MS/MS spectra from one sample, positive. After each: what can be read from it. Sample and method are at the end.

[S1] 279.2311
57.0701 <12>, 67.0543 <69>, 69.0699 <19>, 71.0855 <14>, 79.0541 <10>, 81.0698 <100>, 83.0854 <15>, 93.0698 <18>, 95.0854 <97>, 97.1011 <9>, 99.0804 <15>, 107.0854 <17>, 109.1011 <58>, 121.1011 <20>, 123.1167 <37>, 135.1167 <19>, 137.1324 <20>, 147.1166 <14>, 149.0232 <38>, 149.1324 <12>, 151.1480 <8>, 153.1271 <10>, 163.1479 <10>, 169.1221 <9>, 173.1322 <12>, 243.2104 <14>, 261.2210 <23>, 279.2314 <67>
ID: The ion is C18H31O2+. Confidence 1.00. Eluted at 432 s.
Peak assignments: 57.0701 C4H9+; 67.0543 C5H7+; 69.0699 C5H9+; 71.0855 C5H11+; 79.0541 C6H7+; 81.0698 C6H9+; 83.0854 C6H11+; 93.0698 C7H9+; 95.0854 C7H11+; 97.1011 C7H13+; 99.0804 C6H11O+; 107.0854 C8H11+; 109.1011 C8H13+; 123.1167 C9H15+; 135.1167 C10H15+; 137.1324 C10H17+; 147.1166 C11H15+; 149.1324 C11H17+; 151.1480 C11H19+; 153.1271 C10H17O+; 163.1479 C12H19+; 169.1221 C10H17O2+; 243.2104 C18H27+; 261.2210 C18H29O+; 279.2314 C18H31O2+ precursor

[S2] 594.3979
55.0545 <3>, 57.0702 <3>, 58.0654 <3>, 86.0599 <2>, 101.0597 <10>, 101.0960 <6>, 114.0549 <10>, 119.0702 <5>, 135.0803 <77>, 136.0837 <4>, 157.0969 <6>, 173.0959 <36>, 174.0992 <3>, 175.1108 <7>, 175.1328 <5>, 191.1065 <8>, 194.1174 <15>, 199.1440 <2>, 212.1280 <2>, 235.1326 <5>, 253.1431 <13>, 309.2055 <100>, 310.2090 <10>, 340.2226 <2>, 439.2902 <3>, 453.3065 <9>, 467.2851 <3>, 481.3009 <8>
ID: C33H56NO8+; most likely C33H52O8 as [M+NH4]+. No structure assigned. Confidence 0.97. Eluted at 427 s.
Candidates for C33H52O8 [M+NH4]+, with the chance of each: CCCCOCCOCC(O)COc1ccc(C(C)(C)c2ccc(OCC(O)COCCOCCCC)cc2)cc1 (in silico) 0.21; something else 0.79
Peak assignments: 101.0597 C5H9O2+; 101.0960 C6H13O+; 119.0702 C5H11O3+; 135.0803 C9H11O+; 173.0959 C12H13O+; 175.1108 C12H15O+; 175.1328 C9H19O3+; 191.1065 C12H15O2+; 194.1174 C11H16NO2+; 235.1326 C14H19O3+; 253.1431 C14H21O4+; 309.2055 C18H29O4+

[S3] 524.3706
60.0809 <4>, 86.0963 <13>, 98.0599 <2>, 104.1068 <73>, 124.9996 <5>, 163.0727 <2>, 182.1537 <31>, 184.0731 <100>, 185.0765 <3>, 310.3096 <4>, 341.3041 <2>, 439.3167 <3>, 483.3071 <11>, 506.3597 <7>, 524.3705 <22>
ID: Fragments are those of a lysophosphatidylcholine. Mass fits LPC 18:0, C26H54NO7P, as [M+H]+. Eluted at 427 s.
Peak assignments: 60.0809 C3H10N+; 86.0963 C5H12N+; 104.1068 C5H14NO+; 124.9996 C2H6O4P+; 182.1537 C11H20NO+; 184.0731 C5H15NO4P+; 310.3096 C20H40NO+; 506.3597 C26H53NO6P+; 524.3705 C26H55NO7P+ precursor

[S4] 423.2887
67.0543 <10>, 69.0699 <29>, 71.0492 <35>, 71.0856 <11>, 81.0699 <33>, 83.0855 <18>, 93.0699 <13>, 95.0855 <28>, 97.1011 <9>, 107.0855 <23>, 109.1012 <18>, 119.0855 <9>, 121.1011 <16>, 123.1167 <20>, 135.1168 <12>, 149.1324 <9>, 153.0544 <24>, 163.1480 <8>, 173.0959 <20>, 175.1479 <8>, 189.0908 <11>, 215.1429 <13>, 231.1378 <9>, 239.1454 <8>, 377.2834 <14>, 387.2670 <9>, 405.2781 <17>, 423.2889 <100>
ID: The ion is C28H39O3+. Confidence 0.99. Eluted at 432 s.
Peak assignments: 67.0543 C5H7+; 69.0699 C5H9+; 71.0492 C4H7O+; 71.0856 C5H11+; 81.0699 C6H9+; 83.0855 C6H11+; 93.0699 C7H9+; 95.0855 C7H11+; 97.1011 C7H13+; 107.0855 C8H11+; 109.1012 C8H13+; 119.0855 C9H11+; 123.1167 C9H15+; 135.1168 C10H15+; 149.1324 C11H17+; 153.0544 C8H9O3+; 163.1480 C12H19+; 173.0959 C12H13O+; 175.1479 C13H19+; 189.0908 C12H13O2+; 215.1429 C15H19O+; 231.1378 C15H19O2+; 377.2834 C27H37O+; 387.2670 C28H35O+; 405.2781 C28H37O2+; 423.2889 C28H39O3+ precursor

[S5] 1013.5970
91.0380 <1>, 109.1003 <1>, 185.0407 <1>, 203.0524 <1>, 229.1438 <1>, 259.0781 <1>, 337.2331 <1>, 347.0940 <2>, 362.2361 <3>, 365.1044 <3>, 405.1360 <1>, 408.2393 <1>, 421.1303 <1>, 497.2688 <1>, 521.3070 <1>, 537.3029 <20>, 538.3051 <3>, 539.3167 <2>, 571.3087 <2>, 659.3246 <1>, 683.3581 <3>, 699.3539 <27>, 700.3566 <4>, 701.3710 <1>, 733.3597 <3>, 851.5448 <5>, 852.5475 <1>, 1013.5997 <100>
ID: No confident match or formula. Eluted at 430 s.

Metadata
Species: Alternaria
MS platform: Q Exactive
Material: fungal culture extract
Method: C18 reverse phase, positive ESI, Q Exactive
Extract: ethyl acetate
Time: 3 weeks
Project: Chemical and Genetic Fungal Diversity
